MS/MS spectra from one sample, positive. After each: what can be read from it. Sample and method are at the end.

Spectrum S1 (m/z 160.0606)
56.050  122 <C3H6N+ (C3H4O4 lost)>;
60.045  160 <C2H6NO+ (C4H4O3 lost)>;
74.060  262 <C3H8NO+ (C3H2O3 lost)>;
86.060  517 <C4H8NO+ (C2H2O3 lost)>;
88.039  234 <C3H6NO2+ (C3H4O2 lost)>;
102.055  137 <C4H8NO2+ (C2H2O2 lost)>;
114.055  367 <C5H8NO2+ (CH2O2 lost)>;
118.880  58;
132.066  1000 <C5H10NO3+ (CO lost)>;
160.061  175 <C6H10NO4+ precursor>
Annotation: Ion formula C6H10NO4+; adduct and structure open. Likely class: Carboxylic acids and derivatives. Possibly formed in the source. Observed at 0.3 min.

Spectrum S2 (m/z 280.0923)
86.097  182 <C5H12N+ (C3H8NaO6P lost)>;
104.107  822 <C5H14NO+ choline>;
221.019  1000 <C5H11NaO6P+ (*CCOP(=O)([O-])OCC(O)CO)>;
280.092  337 <C8H20NNaO6P+ precursor>
Annotation: [M+Na]+ of C8H20NO6P: Glycero-3-phosphocholine, C[N+](C)(C)CCOP(=O)([O-])OCC(O)CO. Observed at 0.3 min.
Chance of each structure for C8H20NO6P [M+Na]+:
- Glycero-3-phosphocholine, C[N+](C)(C)CCOP(=O)([O-])OCC(O)CO (0.98)
- other (0.02)

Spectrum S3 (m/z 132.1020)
56.050  423 <C3H6N+ (C3H8O2 lost)>;
60.045  148 <C2H6NO+ (C4H8O lost)>;
72.937  280;
74.060  1000 <C3H8NO+ (C3H6O lost)>;
86.060  382 <C4H8NO+ (C2H6O lost)>;
86.097  235 <C5H12N+ (CH2O2 lost)>;
90.903  349;
90.948  215;
102.055  279 <C4H8NO2+ (C2H6 lost)>;
113.964  184
Annotation: Likely formula C6H13NO2 ([M+H]+, ion C6H14NO2+). Likely class: Carboxylic acids and derivatives. Observed at 0.5 min.

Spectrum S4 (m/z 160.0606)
56.050  90 <C3H6N+ (C3H4O4 lost)>;
60.045  146 <C2H6NO+ (C4H4O3 lost)>;
74.060  243 <C3H8NO+ (C3H2O3 lost)>;
86.060  484 <C4H8NO+ (C2H2O3 lost)>;
88.039  242 <C3H6NO2+ (C3H4O2 lost)>;
102.055  144 <C4H8NO2+ (C2H2O2 lost)>;
113.964  87;
114.055  352 <C5H8NO2+ (CH2O2 lost)>;
132.066  1000 <C5H10NO3+ (CO lost)>;
160.060  165 <C6H10NO4+ precursor>
Annotation: Ion formula C6H10NO4+; adduct and structure open. Possibly formed in the source. Observed at 0.7 min.

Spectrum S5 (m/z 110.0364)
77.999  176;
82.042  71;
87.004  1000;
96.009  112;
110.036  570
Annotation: No annotation. Observed at 1.7 min.

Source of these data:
Source given for the study: environmental samples
Acquired on: Q Exactive
Method: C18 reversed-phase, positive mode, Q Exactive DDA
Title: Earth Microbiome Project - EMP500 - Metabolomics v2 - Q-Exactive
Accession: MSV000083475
